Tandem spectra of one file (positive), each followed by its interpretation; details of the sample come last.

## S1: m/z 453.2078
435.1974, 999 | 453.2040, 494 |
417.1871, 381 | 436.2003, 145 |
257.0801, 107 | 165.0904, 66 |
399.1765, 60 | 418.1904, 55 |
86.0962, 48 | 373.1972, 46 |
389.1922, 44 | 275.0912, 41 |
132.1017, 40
Ion C21H34NaO9+, likely [M+Na]+ of C21H34O9; structure open. Confidence 0.94. It comes off at 3.6 min.
Peak formulas, by exact mass: 165.0904: C10H13O2+ | 373.1972: C20H30NaO5+ (CH4O4 lost) | 389.1922: C20H30NaO6+ (CH2O2 + H2O lost) | 435.1974: C21H32NaO8+ (H2O lost) | 453.2040: C21H34NaO9+ (precursor)

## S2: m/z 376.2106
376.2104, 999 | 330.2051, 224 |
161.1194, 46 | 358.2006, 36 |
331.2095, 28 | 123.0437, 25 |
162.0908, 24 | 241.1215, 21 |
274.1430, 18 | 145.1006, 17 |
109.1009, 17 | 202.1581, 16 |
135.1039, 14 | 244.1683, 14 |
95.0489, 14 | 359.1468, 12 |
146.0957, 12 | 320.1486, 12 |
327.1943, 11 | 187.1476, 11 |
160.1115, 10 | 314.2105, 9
Ion formula probably C21H30NO5+. Confidence 0.65. It comes off at 3.6 min.
Peak formulas, by exact mass: 95.0489: C6H7O+ | 109.1009: C8H13+ | 123.0437: C7H7O2+ | 145.1006: C11H13+ | 146.0957: C10H12N+ | 160.1115: C11H14N+ | 161.1194: C11H15N+• | 162.0908: C10H12NO+ | 187.1476: C14H19+ (C7H11NO5 lost) | 202.1581: C14H20N+ (C7H10O5 lost) | 241.1215: C16H17O2+ (C5H13NO3 lost) | 244.1683: C16H22NO+ (C5H8O4 lost) | 274.1430: C16H20NO3+ (C5H10O2 lost) | 314.2105: C20H28NO2+ (CH2O3 lost) | 320.1486: C17H22NO5+ (C4H8 lost) | 330.2051: C20H28NO3+ (CH2O2 lost) | 358.2006: C21H28NO4+ (H2O lost) | 376.2104: C21H30NO5+ (precursor)

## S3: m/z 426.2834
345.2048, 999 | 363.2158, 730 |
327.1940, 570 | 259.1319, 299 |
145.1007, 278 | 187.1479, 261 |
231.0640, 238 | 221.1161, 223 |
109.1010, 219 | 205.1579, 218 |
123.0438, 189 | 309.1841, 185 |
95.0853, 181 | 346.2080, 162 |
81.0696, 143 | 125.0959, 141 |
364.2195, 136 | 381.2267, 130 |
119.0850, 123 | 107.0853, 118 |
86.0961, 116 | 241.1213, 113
Ion C23H40NO6+, likely [M+NH4]+ of C23H36O6; structure open. Confidence 0.95. It comes off at 3.7 min.
Peak formulas, by exact mass: 81.0696: C6H9+ | 95.0853: C7H11+ | 107.0853: C8H11+ | 109.1010: C8H13+ | 119.0850: C9H11+ | 123.0438: C7H7O2+ | 125.0959: C8H13O+ | 145.1007: C11H13+ | 187.1479: C14H19+ | 205.1579: C14H21O+ | 221.1161: C13H17O3+ | 231.0640: C13H11O4+ (C10H29NO2 lost) | 309.1841: C21H25O2+ (C2H15NO4 lost) | 327.1940: C21H27O3+ (C2H13NO3 lost) | 345.2048: C21H29O4+ (C2H11NO2 lost) | 363.2158: C21H31O5+ (C2H9NO lost) | 381.2267: C21H33O6+ (C2H7N lost)

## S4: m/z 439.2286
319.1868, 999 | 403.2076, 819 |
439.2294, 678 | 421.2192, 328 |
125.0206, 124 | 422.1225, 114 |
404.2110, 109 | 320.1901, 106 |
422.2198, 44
Ion C21H36NaO8+, likely [M+Na]+ of C21H36O8; structure open. Confidence 0.95. It comes off at 3.7 min.
Candidates for C21H36O8 [M+Na]+, with the chance of each: CC1CC2(CO2)C(O)C(C)C(O)C(C)C(=O)OC(C(C)O)C(C)C(O)C(C)C1=O (0.12) | CCC1OC(=O)C(C)C(O)C(C)C(=O)C(C)(O)CC(C)C(=O)C(C)C(O)C1(C)O (in silico) (0.04) | not listed (0.84)
Peak formulas, by exact mass: 125.0206: C4H6NaO3+ | 319.1868: C17H28NaO4+ (C4H8O4 lost) | 421.2192: C21H34NaO7+ (H2O lost) | 439.2294: C21H36NaO8+ (precursor)

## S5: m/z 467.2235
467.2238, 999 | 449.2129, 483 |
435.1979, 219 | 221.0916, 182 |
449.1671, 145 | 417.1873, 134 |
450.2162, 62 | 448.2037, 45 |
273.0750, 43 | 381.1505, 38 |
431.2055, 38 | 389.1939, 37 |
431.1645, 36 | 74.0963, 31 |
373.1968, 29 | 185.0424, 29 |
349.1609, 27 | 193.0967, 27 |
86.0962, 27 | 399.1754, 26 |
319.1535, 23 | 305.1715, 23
Ion C22H36NaO9+, likely [M+Na]+ of C22H36O9; structure open. Confidence 0.95. It comes off at 3.7 min.
Peak formulas, by exact mass: 185.0424: C6H10NaO5+ | 305.1715: C16H26NaO4+ (C6H10O5 lost) | 349.1609: C17H26NaO6+ (C5H10O3 lost) | 373.1968: C20H30NaO5+ (C2H6O4 lost) | 381.1505: C17H26NaO8+ (C5H10O lost) | 389.1939: C22H29O6+ (H7NaO3 lost) | 435.1979: C21H32NaO8+ (CH4O lost) | 449.2129: C22H34NaO8+ (H2O lost) | 467.2238: C22H36NaO9+ (precursor)

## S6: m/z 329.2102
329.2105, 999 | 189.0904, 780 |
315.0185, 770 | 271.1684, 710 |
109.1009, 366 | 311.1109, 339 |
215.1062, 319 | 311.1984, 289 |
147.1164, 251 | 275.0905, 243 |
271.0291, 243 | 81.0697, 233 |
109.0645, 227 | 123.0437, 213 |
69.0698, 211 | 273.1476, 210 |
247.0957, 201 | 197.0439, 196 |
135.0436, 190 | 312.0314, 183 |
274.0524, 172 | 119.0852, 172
Ion formula C21H29O3+; adduct and structure open. Confidence 0.98. It comes off at 3.7 min.
Peak formulas, by exact mass: 69.0698: C5H9+ | 81.0697: C6H9+ | 109.0645: C7H9O+ | 109.1009: C8H13+ | 119.0852: C9H11+ | 123.0437: C7H7O2+ | 135.0436: C8H7O2+ (C13H22O lost) | 147.1164: C11H15+ (C10H14O3 lost) | 189.0904: C12H13O2+ (C9H16O lost) | 215.1062: C14H15O2+ (C7H14O lost) | 271.1684: C18H23O2+ (C3H6O lost) | 273.1476: C17H21O3+ (C4H8 lost) | 329.2105: C21H29O3+ (precursor)

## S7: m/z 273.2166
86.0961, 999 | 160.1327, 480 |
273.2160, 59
Ion C14H29N2O3+, likely [M+H]+ of C14H28N2O3; structure open. Class: Carboxylic acids and derivatives. Confidence 0.99. It comes off at 3.8 min.
Peak formulas, by exact mass: 86.0961: C5H12N+ (C9H17NO3 lost) | 160.1327: C8H18NO2+ (C6H11NO lost) | 273.2160: C14H29N2O3+ (precursor)

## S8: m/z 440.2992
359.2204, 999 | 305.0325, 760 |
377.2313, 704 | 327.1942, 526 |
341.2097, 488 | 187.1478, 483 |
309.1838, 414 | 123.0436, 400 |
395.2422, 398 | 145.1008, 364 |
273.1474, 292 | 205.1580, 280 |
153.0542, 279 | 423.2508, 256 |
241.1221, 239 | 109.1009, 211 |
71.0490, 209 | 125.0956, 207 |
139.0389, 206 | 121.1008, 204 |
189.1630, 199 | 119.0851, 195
Ion C24H42NO6+, likely [M+NH4]+ of C24H38O6; structure open. Class: Prenol lipids. Confidence 0.95. It comes off at 3.8 min.
Peak formulas, by exact mass: 71.0490: C4H7O+ | 109.1009: C8H13+ | 119.0851: C9H11+ | 121.1008: C9H13+ | 123.0436: C7H7O2+ | 125.0956: C8H13O+ | 139.0389: C7H7O3+ | 145.1008: C11H13+ | 153.0542: C8H9O3+ | 187.1478: C14H19+ | 189.1630: C14H21+ | 205.1580: C14H21O+ | 241.1221: C16H17O2+ (C8H25NO4 lost) | 309.1838: C21H25O2+ (C3H17NO4 lost) | 327.1942: C21H27O3+ (C3H15NO3 lost) | 341.2097: C22H29O3+ (C2H13NO3 lost) | 359.2204: C22H31O4+ (C2H11NO2 lost) | 377.2313: C22H33O5+ (C2H9NO lost) | 395.2422: C22H35O6+ (C2H7N lost)

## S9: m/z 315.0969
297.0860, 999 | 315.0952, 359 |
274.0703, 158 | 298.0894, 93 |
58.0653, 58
Ion formula probably C16H15N2O5+. Confidence 0.66. It comes off at 4.0 min.
Peak formulas, by exact mass: 58.0653: C3H8N+ | 274.0703: C14H12NO5+ (C2H3N lost) | 297.0860: C16H13N2O4+ (H2O lost) | 315.0952: C16H15N2O5+ (precursor)

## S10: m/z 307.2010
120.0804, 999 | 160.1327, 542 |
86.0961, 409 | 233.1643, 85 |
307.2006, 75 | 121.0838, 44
Ion C17H27N2O3+, likely [M+H]+ of C17H26N2O3; structure open. Class: Carboxylic acids and derivatives. Confidence 0.98. It comes off at 4.0 min.
Candidates for C17H26N2O3 [M+H]+, with the chance of each: CCOC(=O)C(CC(C)C)NC(=O)C(N)Cc1ccccc1 (in silico) (0.20) | not listed (0.80)
Peak formulas, by exact mass: 86.0961: C5H12N+ | 120.0804: C8H10N+ (C9H17NO3 lost) | 160.1327: C8H18NO2+ (C9H9NO lost) | 233.1643: C14H21N2O+ (C3H6O2 lost) | 307.2006: C17H27N2O3+ (precursor)

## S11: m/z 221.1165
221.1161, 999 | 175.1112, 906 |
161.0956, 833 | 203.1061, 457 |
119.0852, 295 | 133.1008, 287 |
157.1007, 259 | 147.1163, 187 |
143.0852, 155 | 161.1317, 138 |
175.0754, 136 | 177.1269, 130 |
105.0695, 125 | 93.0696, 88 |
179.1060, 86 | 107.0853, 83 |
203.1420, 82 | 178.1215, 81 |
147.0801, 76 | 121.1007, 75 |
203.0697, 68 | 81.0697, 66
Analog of Terrecyclic Acid (C=C1C(=O)CC2C3CCC(C(=O)O)C12CC3(C)C); mass difference -28.0313, -C2H4. So [M+H]+ of C13H16O3. The link is tentative. It comes off at 4.0 min.
Peak formulas, by exact mass: 93.0696: C7H9+ (C6H8O3 lost) | 105.0695: C8H9+ (C5H8O3 lost) | 107.0853: C8H11+ (C5H6O3 lost) | 119.0852: C9H11+ (C4H6O3 lost) | 121.1007: C9H13+ (C4H4O3 lost) | 133.1008: C10H13+ (C3H4O3 lost) | 143.0852: C11H11+ (C2H6O3 lost) | 147.0801: C10H11O+ (C3H6O2 lost) | 147.1163: C11H15+ (C2H2O3 lost) | 157.1007: C12H13+ (CH2O2 + H2O lost) | 161.0956: C11H13O+ (C2H4O2 lost) | 175.0754: C11H11O2+ (C2H6O lost) | 175.1112: C12H15O+ (CH2O2 lost) | 177.1269: C12H17O+ (CO2 lost) | 179.1060: C11H15O2+ (C2H2O lost) | 203.1061: C13H15O2+ (H2O lost) | 221.1161: C13H17O3+ (precursor)

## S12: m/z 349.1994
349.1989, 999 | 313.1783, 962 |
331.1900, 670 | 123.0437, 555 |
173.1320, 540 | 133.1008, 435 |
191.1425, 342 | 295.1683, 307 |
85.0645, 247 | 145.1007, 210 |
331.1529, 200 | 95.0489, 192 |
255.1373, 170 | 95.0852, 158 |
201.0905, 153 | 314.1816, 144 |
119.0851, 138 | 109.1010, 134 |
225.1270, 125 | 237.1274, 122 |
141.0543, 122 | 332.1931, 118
Ion formula C20H29O5+; adduct and structure open. Confidence 1.00. It comes off at 4.1 min.
Peak formulas, by exact mass: 85.0645: C5H9O+ | 95.0489: C6H7O+ | 95.0852: C7H11+ | 109.1010: C8H13+ | 119.0851: C9H11+ | 123.0437: C7H7O2+ | 133.1008: C10H13+ | 141.0543: C7H9O3+ | 145.1007: C11H13+ | 173.1320: C13H17+ (C7H12O5 lost) | 191.1425: C13H19O+ (C7H10O4 lost) | 201.0905: C13H13O2+ (C7H16O3 lost) | 237.1274: C17H17O+ (C3H12O4 lost) | 255.1373: C17H19O2+ (C3H10O3 lost) | 295.1683: C20H23O2+ (3 H2O lost) | 313.1783: C20H25O3+ (2 H2O lost) | 331.1900: C20H27O4+ (H2O lost) | 349.1989: C20H29O5+ (precursor)

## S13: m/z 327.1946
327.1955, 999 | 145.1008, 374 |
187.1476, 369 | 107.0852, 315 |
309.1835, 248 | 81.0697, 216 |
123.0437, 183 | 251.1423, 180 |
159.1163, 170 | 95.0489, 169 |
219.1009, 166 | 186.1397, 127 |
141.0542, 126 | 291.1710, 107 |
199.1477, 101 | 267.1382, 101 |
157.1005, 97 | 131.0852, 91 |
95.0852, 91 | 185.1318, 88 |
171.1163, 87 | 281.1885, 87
Formula only (level 4): ion C21H27O3+; adduct uncertain. It comes off at 4.1 min.
Peak formulas, by exact mass: 81.0697: C6H9+ | 95.0489: C6H7O+ | 95.0852: C7H11+ | 107.0852: C8H11+ | 123.0437: C7H7O2+ | 131.0852: C10H11+ (C11H16O3 lost) | 141.0542: C7H9O3+ (C14H18 lost) | 145.1008: C11H13+ (C10H14O3 lost) | 157.1005: C12H13+ (C9H14O3 lost) | 159.1163: C12H15+ (C9H12O3 lost) | 171.1163: C13H15+ (C8H12O3 lost) | 185.1318: C14H17+ (C7H10O3 lost) | 186.1397: C14H18+• | 187.1476: C14H19+ (C7H8O3 lost) | 199.1477: C15H19+ (C6H8O3 lost) | 219.1009: C13H15O3+ (C8H12 lost) | 251.1423: C18H19O+ (C3H8O2 lost) | 281.1885: C20H25O+ (CH2O2 lost) | 309.1835: C21H25O2+ (H2O lost) | 327.1955: C21H27O3+ (precursor)

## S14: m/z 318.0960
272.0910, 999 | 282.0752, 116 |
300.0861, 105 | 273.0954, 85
Ion formula C16H16NO6+; adduct and structure open. Confidence 1.00. It comes off at 4.2 min.
Peak formulas, by exact mass: 272.0910: C15H14NO4+ (CH2O2 lost) | 282.0752: C16H12NO4+ (2 H2O lost) | 300.0861: C16H14NO5+ (H2O lost)

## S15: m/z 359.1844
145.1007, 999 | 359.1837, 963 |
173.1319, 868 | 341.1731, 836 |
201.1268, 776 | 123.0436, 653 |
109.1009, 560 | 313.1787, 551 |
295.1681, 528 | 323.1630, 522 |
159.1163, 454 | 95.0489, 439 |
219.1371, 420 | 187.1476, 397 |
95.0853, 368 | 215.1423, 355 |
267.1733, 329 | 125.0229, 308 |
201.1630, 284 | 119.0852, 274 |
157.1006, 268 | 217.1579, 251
Ion formula C21H27O5+; adduct and structure open. Confidence 1.00. It comes off at 4.3 min.
Peak formulas, by exact mass: 95.0489: C6H7O+ | 95.0853: C7H11+ | 109.1009: C8H13+ | 119.0852: C9H11+ | 123.0436: C7H7O2+ | 125.0229: C6H5O3+ | 145.1007: C11H13+ | 157.1006: C12H13+ | 159.1163: C12H15+ | 173.1319: C13H17+ (C8H10O5 lost) | 187.1476: C14H19+ (C7H8O5 lost) | 201.1268: C14H17O+ (C7H10O4 lost) | 201.1630: C15H21+ (C6H6O5 lost) | 215.1423: C15H19O+ (C6H8O4 lost) | 217.1579: C15H21O+ (C6H6O4 lost) | 219.1371: C14H19O2+ (C7H8O3 lost) | 267.1733: C19H23O+ (C2H4O4 lost) | 295.1681: C20H23O2+ (CH2O2 + H2O lost) | 313.1787: C20H25O3+ (CH2O2 lost) | 323.1630: C21H23O3+ (2 H2O lost) | 341.1731: C21H25O4+ (H2O lost) | 359.1837: C21H27O5+ (precursor)

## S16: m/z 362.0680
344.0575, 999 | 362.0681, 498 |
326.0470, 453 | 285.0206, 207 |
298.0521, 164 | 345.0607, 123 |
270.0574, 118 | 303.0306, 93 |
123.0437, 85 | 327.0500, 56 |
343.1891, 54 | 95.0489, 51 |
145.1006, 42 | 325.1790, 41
Ion C17H16NO6S+, likely [M+H]+ of C17H15NO6S; structure open. Confidence 0.84. It comes off at 4.3 min.
Peak formulas, by exact mass: 95.0489: C6H7O+ | 123.0437: C7H7O2+ | 145.1006: C11H13+ | 270.0574: C15H12NO2S+ (C2H4O4 lost) | 285.0206: C15H9O4S+ (C2H7NO2 lost) | 298.0521: C16H12NO3S+ (CH2O2 + H2O lost) | 303.0306: C15H11O5S+ (C2H5NO lost) | 326.0470: C17H12NO4S+ (2 H2O lost) | 344.0575: C17H14NO5S+ (H2O lost) | 362.0681: C17H16NO6S+ (precursor)

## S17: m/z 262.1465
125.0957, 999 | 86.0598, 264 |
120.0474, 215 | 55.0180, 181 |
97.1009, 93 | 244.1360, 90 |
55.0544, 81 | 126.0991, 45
Ion C12H24NO3S+, likely [M+H]+ of C12H23NO3S; structure open. Class: Fatty Acyls. Confidence 0.99. It comes off at 4.4 min.
Peak formulas, by exact mass: 55.0180: C3H3O+ | 55.0544: C4H7+ | 86.0598: C4H8NO+ (C8H16O2S lost) | 97.1009: C7H13+ (C5H11NO3S lost) | 120.0474: C4H10NOS+ (C8H14O2 lost) | 125.0957: C8H13O+ (C4H11NO2S lost) | 244.1360: C12H22NO2S+ (H2O lost)

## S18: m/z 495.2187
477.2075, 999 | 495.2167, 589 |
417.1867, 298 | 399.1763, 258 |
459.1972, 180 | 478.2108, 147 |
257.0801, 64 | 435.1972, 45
Ion C23H36NaO10+, likely [M+Na]+ of C23H36O10; structure open. Confidence 0.97. It comes off at 4.4 min.
Peak formulas, by exact mass: 257.0801: C15H13O4+ | 417.1867: C21H30NaO7+ (C2H6O3 lost) | 435.1972: C21H32NaO8+ (C2H4O2 lost) | 477.2075: C23H34NaO9+ (H2O lost) | 495.2167: C23H36NaO10+ (precursor)

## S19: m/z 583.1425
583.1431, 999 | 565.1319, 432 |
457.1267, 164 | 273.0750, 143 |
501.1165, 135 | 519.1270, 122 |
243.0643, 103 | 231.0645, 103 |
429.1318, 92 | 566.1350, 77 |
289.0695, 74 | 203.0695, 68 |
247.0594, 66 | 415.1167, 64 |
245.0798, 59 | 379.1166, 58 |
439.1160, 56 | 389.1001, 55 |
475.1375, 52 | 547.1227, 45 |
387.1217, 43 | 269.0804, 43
Ion formula C29H27O13+; adduct and structure open. Confidence 0.95. It comes off at 4.4 min.
Peak formulas, by exact mass: 203.0695: C12H11O3+ | 231.0645: C13H11O4+ | 243.0643: C14H11O4+ | 245.0798: C14H13O4+ | 247.0594: C13H11O5+ | 269.0804: C16H13O4+ | 273.0750: C15H13O5+ | 289.0695: C15H13O6+ | 379.1166: C22H19O6+ | 387.1217: C24H19O5+ (C5H8O8 lost) | 389.1001: C23H17O6+ (C6H10O7 lost) | 415.1167: C25H19O6+ (C4H8O7 lost) | 429.1318: C26H21O6+ (C3H6O7 lost) | 439.1160: C27H19O6+ (C2H8O7 lost) | 457.1267: C27H21O7+ (C2H6O6 lost) | 475.1375: C27H23O8+ (C2H4O5 lost) | 501.1165: C28H21O9+ (CH6O4 lost) | 519.1270: C28H23O10+ (CH2O2 + H2O lost) | 547.1227: C29H23O11+ (2 H2O lost) | 565.1319: C29H25O12+ (H2O lost) | 583.1431: C29H27O13+ (precursor)

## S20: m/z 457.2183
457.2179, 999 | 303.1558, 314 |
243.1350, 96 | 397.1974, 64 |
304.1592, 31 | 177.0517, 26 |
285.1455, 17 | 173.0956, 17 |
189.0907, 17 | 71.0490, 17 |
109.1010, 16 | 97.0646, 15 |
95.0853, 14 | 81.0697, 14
Ion C24H34NaO7+, likely [M+Na]+ of C24H34O7; structure open. Confidence 0.99. It comes off at 4.4 min.
Peak formulas, by exact mass: 71.0490: C4H7O+ | 81.0697: C6H9+ | 95.0853: C7H11+ | 97.0646: C6H9O+ | 109.1010: C8H13+ | 173.0956: C12H13O+ | 177.0517: C8H10NaO3+ | 189.0907: C12H13O2+ | 243.1350: C14H20NaO2+ | 285.1455: C16H22NaO3+ (C8H12O4 lost) | 303.1558: C16H24NaO4+ (C8H10O3 lost) | 397.1974: C22H30NaO5+ (C2H4O2 lost) | 457.2179: C24H34NaO7+ (precursor)

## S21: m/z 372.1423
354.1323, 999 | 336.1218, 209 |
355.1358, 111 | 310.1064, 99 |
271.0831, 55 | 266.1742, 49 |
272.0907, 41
Ion C20H22NO6+, likely [M+H]+ of C20H21NO6; structure open. Confidence 0.95. It comes off at 4.5 min.
Peak formulas, by exact mass: 272.0907: C15H14NO4+ (C5H8O2 lost) | 310.1064: C18H16NO4+ (C2H6O2 lost) | 336.1218: C20H18NO4+ (2 H2O lost) | 354.1323: C20H20NO5+ (H2O lost)

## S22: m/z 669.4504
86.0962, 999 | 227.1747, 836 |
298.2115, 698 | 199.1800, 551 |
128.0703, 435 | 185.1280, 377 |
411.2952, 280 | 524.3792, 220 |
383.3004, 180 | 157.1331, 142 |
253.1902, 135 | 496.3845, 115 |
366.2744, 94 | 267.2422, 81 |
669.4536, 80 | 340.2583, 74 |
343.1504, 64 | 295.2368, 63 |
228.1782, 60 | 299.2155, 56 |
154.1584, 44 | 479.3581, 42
Ion C33H61N6O8+, likely [M+H]+ of C33H60N6O8; structure open. Confidence 0.96. It comes off at 4.6 min.
Peak formulas, by exact mass: 86.0962: C5H12N+ | 128.0703: C6H10NO2+ | 154.1584: C10H20N+ | 157.1331: C8H17N2O+ | 185.1280: C9H17N2O2+ | 199.1800: C11H23N2O+ | 227.1747: C12H23N2O2+ | 253.1902: C14H25N2O2+ | 267.2422: C16H31N2O+ | 295.2368: C17H31N2O2+ | 298.2115: C15H28N3O3+ | 340.2583: C18H34N3O3+ | 343.1504: C16H19N6O3+ | 366.2744: C20H36N3O3+ | 383.3004: C20H39N4O3+ | 524.3792: C27H50N5O5+ (C6H11NO3 lost) | 669.4536: C33H61N6O8+ (precursor)

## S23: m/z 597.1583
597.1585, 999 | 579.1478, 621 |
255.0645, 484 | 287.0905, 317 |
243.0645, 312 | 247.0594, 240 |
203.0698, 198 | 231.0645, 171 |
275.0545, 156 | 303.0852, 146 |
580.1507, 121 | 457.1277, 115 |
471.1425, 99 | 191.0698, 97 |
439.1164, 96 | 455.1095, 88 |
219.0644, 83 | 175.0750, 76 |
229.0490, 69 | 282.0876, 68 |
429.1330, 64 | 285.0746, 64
Ion formula C30H29O13+; adduct and structure open. Confidence 0.93. It comes off at 4.7 min.
Peak formulas, by exact mass: 175.0750: C11H11O2+ | 191.0698: C11H11O3+ | 203.0698: C12H11O3+ | 219.0644: C12H11O4+ | 229.0490: C13H9O4+ | 231.0645: C13H11O4+ | 243.0645: C14H11O4+ | 247.0594: C13H11O5+ | 255.0645: C15H11O4+ | 275.0545: C14H11O6+ | 282.0876: C17H14O4+• | 285.0746: C16H13O5+ | 287.0905: C16H15O5+ | 303.0852: C16H15O6+ | 429.1330: C26H21O6+ (C4H8O7 lost) | 439.1164: C27H19O6+ (C3H10O7 lost) | 457.1277: C27H21O7+ (C3H8O6 lost) | 471.1425: C28H23O7+ (C2H6O6 lost) | 579.1478: C30H27O12+ (H2O lost) | 597.1585: C30H29O13+ (precursor)

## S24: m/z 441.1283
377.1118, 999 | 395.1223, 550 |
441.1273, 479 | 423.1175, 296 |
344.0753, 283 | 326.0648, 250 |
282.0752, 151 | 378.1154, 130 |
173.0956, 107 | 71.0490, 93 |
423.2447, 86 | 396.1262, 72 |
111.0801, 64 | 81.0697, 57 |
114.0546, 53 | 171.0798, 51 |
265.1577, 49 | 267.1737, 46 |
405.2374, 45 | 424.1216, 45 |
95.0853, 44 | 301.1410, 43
Ion C22H21N2O8+, likely [M+H]+ of C22H20N2O8; structure open. Confidence 0.78. It comes off at 4.9 min.
Peak formulas, by exact mass: 71.0490: C4H7O+ | 81.0697: C6H9+ | 95.0853: C7H11+ | 111.0801: C7H11O+ | 114.0546: C5H8NO2+ | 171.0798: C12H11O+ | 173.0956: C12H13O+ | 265.1577: C19H21O+ (C3N2O7 lost) | 282.0752: C16H12NO4+ (C6H9NO4 lost) | 326.0648: C17H12NO6+ (C5H9NO2 lost) | 344.0753: C17H14NO7+ (C5H7NO lost) | 377.1118: C21H17N2O5+ (CH2O2 + H2O lost) | 395.1223: C21H19N2O6+ (CH2O2 lost) | 423.1175: C22H19N2O7+ (H2O lost) | 441.1273: C22H21N2O8+ (precursor)

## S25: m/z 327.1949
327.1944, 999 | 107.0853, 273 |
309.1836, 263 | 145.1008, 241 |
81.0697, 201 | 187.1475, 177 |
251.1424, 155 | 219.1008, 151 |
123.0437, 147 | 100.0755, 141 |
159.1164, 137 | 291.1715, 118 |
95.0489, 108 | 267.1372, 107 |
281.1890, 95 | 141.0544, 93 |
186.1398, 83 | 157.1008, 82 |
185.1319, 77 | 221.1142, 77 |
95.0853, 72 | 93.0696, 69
Ion formula C21H27O3+; adduct and structure open. Confidence 1.00. It comes off at 4.9 min.
Peak formulas, by exact mass: 81.0697: C6H9+ | 93.0696: C7H9+ | 95.0489: C6H7O+ | 95.0853: C7H11+ | 107.0853: C8H11+ | 123.0437: C7H7O2+ | 141.0544: C7H9O3+ (C14H18 lost) | 145.1008: C11H13+ (C10H14O3 lost) | 157.1008: C12H13+ (C9H14O3 lost) | 159.1164: C12H15+ (C9H12O3 lost) | 185.1319: C14H17+ (C7H10O3 lost) | 186.1398: C14H18+• | 187.1475: C14H19+ (C7H8O3 lost) | 219.1008: C13H15O3+ (C8H12 lost) | 251.1424: C18H19O+ (C3H8O2 lost) | 267.1372: C18H19O2+ (C3H8O lost) | 281.1890: C20H25O+ (CH2O2 lost) | 309.1836: C21H25O2+ (H2O lost) | 327.1944: C21H27O3+ (precursor)

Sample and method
Sample origin: Alternaria
Acquired on: Q Exactive
Sample: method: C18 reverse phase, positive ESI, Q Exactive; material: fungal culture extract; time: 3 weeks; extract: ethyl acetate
Title: Chemical and Genetic Fungal Diversity
Accession: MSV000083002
